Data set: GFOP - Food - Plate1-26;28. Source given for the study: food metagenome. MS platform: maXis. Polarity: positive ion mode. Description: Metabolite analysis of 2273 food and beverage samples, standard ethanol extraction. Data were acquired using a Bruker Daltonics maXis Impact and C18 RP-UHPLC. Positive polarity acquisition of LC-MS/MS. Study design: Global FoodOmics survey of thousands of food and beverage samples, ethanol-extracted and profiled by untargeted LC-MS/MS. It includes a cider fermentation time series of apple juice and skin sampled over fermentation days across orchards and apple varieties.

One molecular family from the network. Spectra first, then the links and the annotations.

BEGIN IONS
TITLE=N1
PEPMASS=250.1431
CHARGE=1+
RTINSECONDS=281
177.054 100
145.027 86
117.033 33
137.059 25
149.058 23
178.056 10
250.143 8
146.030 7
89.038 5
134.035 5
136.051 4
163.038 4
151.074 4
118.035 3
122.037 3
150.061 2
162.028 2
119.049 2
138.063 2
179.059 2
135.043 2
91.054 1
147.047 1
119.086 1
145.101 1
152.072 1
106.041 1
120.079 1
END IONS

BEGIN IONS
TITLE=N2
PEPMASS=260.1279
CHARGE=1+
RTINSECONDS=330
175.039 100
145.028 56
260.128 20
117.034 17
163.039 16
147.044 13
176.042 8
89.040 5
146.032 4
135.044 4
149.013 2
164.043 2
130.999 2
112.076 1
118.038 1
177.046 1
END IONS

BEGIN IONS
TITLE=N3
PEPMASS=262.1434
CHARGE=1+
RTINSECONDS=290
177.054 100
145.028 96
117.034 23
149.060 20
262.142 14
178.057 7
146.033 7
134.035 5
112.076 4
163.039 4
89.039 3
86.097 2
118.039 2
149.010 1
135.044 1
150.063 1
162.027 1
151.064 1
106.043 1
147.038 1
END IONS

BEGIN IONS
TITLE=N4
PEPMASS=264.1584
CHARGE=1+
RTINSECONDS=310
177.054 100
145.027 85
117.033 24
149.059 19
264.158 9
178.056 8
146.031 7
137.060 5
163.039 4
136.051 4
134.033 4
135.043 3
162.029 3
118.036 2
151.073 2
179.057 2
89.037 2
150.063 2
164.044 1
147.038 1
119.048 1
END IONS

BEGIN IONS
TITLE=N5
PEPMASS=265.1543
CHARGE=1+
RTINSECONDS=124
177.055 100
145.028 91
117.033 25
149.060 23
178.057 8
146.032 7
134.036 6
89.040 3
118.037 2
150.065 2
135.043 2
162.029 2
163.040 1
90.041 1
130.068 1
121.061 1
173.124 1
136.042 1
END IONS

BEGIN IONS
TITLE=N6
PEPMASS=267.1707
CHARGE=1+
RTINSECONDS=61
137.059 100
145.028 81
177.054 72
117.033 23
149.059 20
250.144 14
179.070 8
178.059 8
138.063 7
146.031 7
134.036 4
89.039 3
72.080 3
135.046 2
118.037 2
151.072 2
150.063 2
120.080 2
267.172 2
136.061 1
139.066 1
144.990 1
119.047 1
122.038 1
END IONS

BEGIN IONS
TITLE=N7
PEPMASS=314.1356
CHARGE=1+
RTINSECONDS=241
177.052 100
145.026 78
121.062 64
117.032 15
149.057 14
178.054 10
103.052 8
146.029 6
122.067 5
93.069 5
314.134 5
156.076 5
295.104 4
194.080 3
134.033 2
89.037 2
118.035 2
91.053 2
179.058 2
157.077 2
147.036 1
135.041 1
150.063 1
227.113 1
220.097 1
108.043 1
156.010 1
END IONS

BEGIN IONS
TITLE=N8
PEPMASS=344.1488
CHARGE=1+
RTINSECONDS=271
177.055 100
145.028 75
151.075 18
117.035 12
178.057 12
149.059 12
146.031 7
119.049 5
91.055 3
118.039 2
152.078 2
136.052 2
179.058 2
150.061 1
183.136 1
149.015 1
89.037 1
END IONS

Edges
N5 vs N4: delta m/z 0.996, +N -CH
N5 vs N1: delta m/z 15.011, +HN
N4 vs N3: delta m/z 2.015, +H2
N8 vs N4: delta m/z 79.990, +C4O2
N6 vs N1: delta m/z 17.028, +H3N
N3 vs N2: delta m/z 2.016, +H2
N8 vs N7: delta m/z 30.013, +CH2O

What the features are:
N5: Putatively Feruloylputrescine (C14H20N2O3, [M+H]+): COc1cc(C=CC(=O)NCCCCN)ccc1O
N4: Ion formula C15H22NO3+; adduct and structure open. (p = 1.00)
N1: Ion formula C14H20NO3+; adduct and structure open.
N3: Ion formula C15H20NO3+; adduct and structure open.
N8: Putatively n-feruloyl-3-methoxytyramine (C19H21NO5, [M+H]+): COc1cc(C=CC(O)=NCCc2ccc(O)c(OC)c2)ccc1O
N6: Ion formula probably C14H23N2O3+.
N2: [M+H]+ of Ilepcimide (C15H17NO3); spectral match. O=C(C=Cc1ccc2c(c1)OCO2)N1CCCCC1
N7: [M+H]+ of feruloyltyramine (C18H19NO4); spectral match. Oc1ccc(CCNC(=O)C=Cc2ccc(O)c(OC)c2)cc1
